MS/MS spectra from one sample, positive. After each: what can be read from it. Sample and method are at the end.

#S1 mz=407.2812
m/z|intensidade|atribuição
125.0970|83|
129.0700|102|
133.1044|68|
143.0866|65|C11H11+
146.1033|81|
157.1023|107|C12H13+
159.1161|100|
165.0752|60|
184.1233|58|
197.1346|60|C15H17+
209.1351|69|
213.1653|158|C16H21+ (loss of C8H18O5)
223.1348|63|
243.1393|204|
307.2435|243|C23H31+ (loss of CH8O5)
308.2391|71|
325.2514|62|
335.2379|137|C24H31O+ (loss of H8O4)
353.2487|999|C24H33O2+ (loss of 3 H2O)
354.2522|125|
371.2607|286|C24H35O3+ (loss of 2 H2O)
389.2680|136|
Best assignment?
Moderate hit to 3-alpha-7-beta-12-keto, C12(C)CCC(O)CC1CC(O)C1C2CC(=O)C2(C)C(C(C)CCC(=O)O)CCC12; C24H38O5 as [M+H]+. The formula is firmer than the structure. Elutes at 3.7 min.

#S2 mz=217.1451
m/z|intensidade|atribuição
79.0537|40|C6H7+ (loss of C5H14O4)
81.0704|80|C6H9+ (loss of C5H12O4)
83.0859|146|C6H11+ (loss of C5H10O4)
93.0708|62|C7H9+ (loss of C4H12O4)
97.1017|341|C7H13+ (loss of C4H8O4)
98.1039|44|
107.0866|72|C8H11+ (loss of C3H10O4)
125.0969|999|C8H13O+ (loss of C3H8O3)
126.1013|61|
135.0829|155|
139.1102|50|
143.1090|51|C8H15O2+ (loss of C3H6O2)
153.0929|350|C9H13O2+ (loss of C2H8O2)
171.1029|93|C9H15O3+ (loss of C2H6O)
171.1394|324|C10H19O2+ (loss of CH2O2)
189.1172|53|
199.1355|267|C11H19O3+ (loss of H2O)
217.1459|950|precursor
Annotation?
Ion formula C11H21O4+; adduct and structure open. Elutes at 3.7 min.

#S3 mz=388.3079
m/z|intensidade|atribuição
79.0542|20|C6H7+
81.0681|23|
85.0290|461|C4H5O2+
95.0858|22|C7H11+
97.1032|31|C7H13+
111.1219|19|
121.1015|48|C9H13+
144.0999|32|
159.1135|23|
165.1285|19|C11H17O+
191.1788|20|
209.1929|36|C14H25O+ (loss of C7H17NO4)
245.0691|23|
311.2252|77|C18H31O4+ (loss of C3H11NO)
312.2254|41|
335.2365|28|
353.2456|27|
388.3091|999|precursor
Annotation?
Ion formula C21H42NO5+; adduct and structure open. Likely class: Fatty Acyls. Elutes at 3.7 min.

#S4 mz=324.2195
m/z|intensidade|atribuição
83.0851|132|C6H11+
88.0397|82|C3H6NO2+
95.0868|155|C7H11+
96.0444|147|C5H6NO+
104.1075|86|C5H14NO+
105.0349|105|C7H5O+
107.0891|159|
128.1108|88|
147.0137|100|
153.0908|119|C9H13O2+ (loss of C9H17NO2)
153.1216|212|
154.1239|999|C9H16NO+ (loss of C9H14O3)
155.1226|149|
156.9943|86|
159.0802|88|
163.1177|94|
205.1213|168|
239.1106|88|
242.1890|88|
287.2095|100|
306.2126|98|
314.0977|84|
Annotation?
Ion formula C18H30NO4+; adduct and structure open. Elutes at 3.8 min.

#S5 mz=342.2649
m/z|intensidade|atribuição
81.0705|82|C6H9+
85.0290|701|C4H5O2+
86.0302|36|
108.0801|39|
125.0971|47|C8H13O+
137.0917|51|
141.0714|36|C11H9+
144.1011|59|
154.1254|37|
163.0793|35|
163.1491|56|C12H19+ (loss of C7H17NO4)
201.9247|38|
207.2170|36|
211.0816|41|
235.1684|43|
283.1920|200|C16H27O4+ (loss of C3H9N)
289.1775|36|
299.6955|37|
305.1672|58|
309.2109|76|
325.0645|42|
342.2661|999|precursor
What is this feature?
Ion formula C19H36NO4+; adduct and structure open. Elutes at 3.9 min.

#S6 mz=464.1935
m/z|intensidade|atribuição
89.0613|239|C4H9O2+
95.0865|47|C7H11+
105.0333|276|C7H5O+
106.0346|48|
111.0797|45|
149.0247|431|C8H5O3+
149.0614|999|C9H9O2+
150.0322|53|
150.0629|117|
151.0668|53|
159.1219|44|
163.0809|56|
190.1650|45|
193.0871|195|C11H13O3+
194.0890|52|
213.1739|40|
228.1404|56|C15H18NO+
237.0803|49|
239.1837|44|
371.2565|60|
Which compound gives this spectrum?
Likely formula C23H26O9 ([M+NH4]+, ion C23H30NO9+). Elutes at 3.9 min.
Ranked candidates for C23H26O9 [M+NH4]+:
  O=C(OCCOCCOC(=O)c1ccccc1C(=O)OCCOCCO)c1ccccc1 (in silico), p=23%
  not listed, p=77%

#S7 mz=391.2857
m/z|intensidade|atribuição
93.0704|46|C7H9+
95.0870|41|C7H11+
105.0716|45|C8H9+
107.0857|63|C8H11+
119.0859|68|C9H11+
121.1009|44|C9H13+
133.1020|71|C10H13+
145.1017|51|C11H13+
147.1178|55|C11H15+
157.1038|48|
159.1171|59|C12H15+
161.1322|66|
213.1649|103|C16H21+ (loss of C8H18O4)
337.2535|61|C24H33O+ (loss of 3 H2O)
355.2652|999|C24H35O2+ (loss of 2 H2O)
356.2672|182|
373.2774|106|C24H37O3+ (loss of H2O)
Annotation?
[M+H-H2O]+ of cholic acid (C24H40O5); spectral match. CC(CCC(=O)O)C1CCC2C3C(O)CC4CC(O)CCC4(C)C3CC(O)C12C Alternative with the same formula: CC(CCC(=O)O)C1CCC2(O)C3C(O)CC4CC(O)CCC4(C)C3CCC12C. Elutes at 3.9 min.

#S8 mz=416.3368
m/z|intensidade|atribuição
85.0287|466|C4H5O2+
95.0875|82|C7H11+
109.1008|33|C8H13+
131.0873|28|C10H11+
135.1201|44|
144.1032|33|C7H14NO2+
161.1355|28|
165.1283|31|C11H17O+
174.1363|41|
191.1812|29|C14H23+
193.0966|34|
211.1418|28|
227.1269|55|
229.1445|66|C12H21O4+ (loss of C11H25NO)
245.1420|39|C12H21O5+ (loss of C11H25N)
271.2369|29|
339.2644|46|
379.2484|34|
397.3121|38|
399.2450|35|
414.3269|156|
416.3391|999|precursor
Best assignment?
[M+H]+ of CAR 16:0;O, C23H45NO5 (rule-based lipid annotation). Elutes at 4.1 min.

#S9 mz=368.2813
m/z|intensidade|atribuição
81.0225|31|
81.0684|49|
85.0281|416|C4H5O2+
93.0698|44|C7H9+
95.0848|84|
99.0449|29|C5H7O2+
105.0711|42|C8H9+
111.0347|32|
119.0852|44|C9H11+
132.0110|45|
133.1024|28|C10H13+
145.1040|48|
152.0705|27|C8H10NO2+
189.1657|90|C14H21+ (loss of C7H17NO4)
192.9663|28|
207.1795|45|
227.1328|27|
309.0456|25|
309.2019|45|
366.1515|32|
366.2336|35|
368.2832|999|precursor
Identity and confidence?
Ion formula C21H38NO4+; adduct and structure open. Likely class: Fatty Acyls. Elutes at 4.1 min.

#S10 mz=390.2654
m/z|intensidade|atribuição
81.0688|141|
85.0284|999|C4H5O2+
93.0711|149|C7H9+
95.0871|155|C7H11+
97.1015|115|C7H13+
100.0554|91|
105.0697|100|C8H9+
106.0731|97|
117.0712|97|C9H9+
122.0703|86|
131.0844|233|
133.1001|118|
147.1115|95|
161.1385|94|
177.1343|82|
193.1260|81|
275.1747|103|
282.1426|82|
331.1928|218|C20H27O4+ (loss of C3H9N)
332.1931|92|
388.3082|202|
390.2698|908|precursor
What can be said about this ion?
Ion formula C23H36NO4+; adduct and structure open. Elutes at 4.2 min.

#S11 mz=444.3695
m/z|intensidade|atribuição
81.0717|60|C6H9+
85.0284|591|C4H5O2+
86.0315|102|
110.9743|61|
125.0647|111|
125.0956|62|
132.0991|130|
133.1048|75|
144.1040|96|C7H14NO2+
163.1048|60|
173.1190|89|C9H17O3+
193.1270|61|
233.0801|70|
243.1508|70|
274.1865|77|
281.0419|66|
325.2413|62|
367.2820|79|
393.1951|66|
442.2121|79|
442.3419|73|
444.3715|999|precursor
What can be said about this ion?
Lipid: CAR 18:0;O (C25H49NO5, [M+H]+). Elutes at 4.6 min.

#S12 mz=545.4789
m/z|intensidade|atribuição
83.0868|98|C6H11+
85.1006|94|C6H13+
95.0862|80|C7H11+
97.1015|61|C7H13+
109.1017|63|C8H13+
111.0812|134|C7H11O+
121.1010|108|C9H13+
125.0988|57|
137.1316|79|
143.1080|58|C8H15O2+
149.1286|52|
153.1288|73|C10H17O+
163.1510|57|
171.1405|74|C10H19O2+
185.1529|59|
199.1685|65|
219.2106|153|C16H27+
237.2232|493|C16H29O+
255.2346|999|C16H31O2+
256.2383|241|
261.1136|89|
532.7955|49|
Annotation?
Ion formula C32H65O6+; adduct and structure open. Elutes at 5.2 min.

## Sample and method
Sample origin: Homo sapiens
Acquired on: maXis
Extract: 90% ethanol
Cesarean delivery: Yes
Treatment: antibiotic use: <6 months
Material: stool
Clinical group: rotavirus vaccine responder
Study: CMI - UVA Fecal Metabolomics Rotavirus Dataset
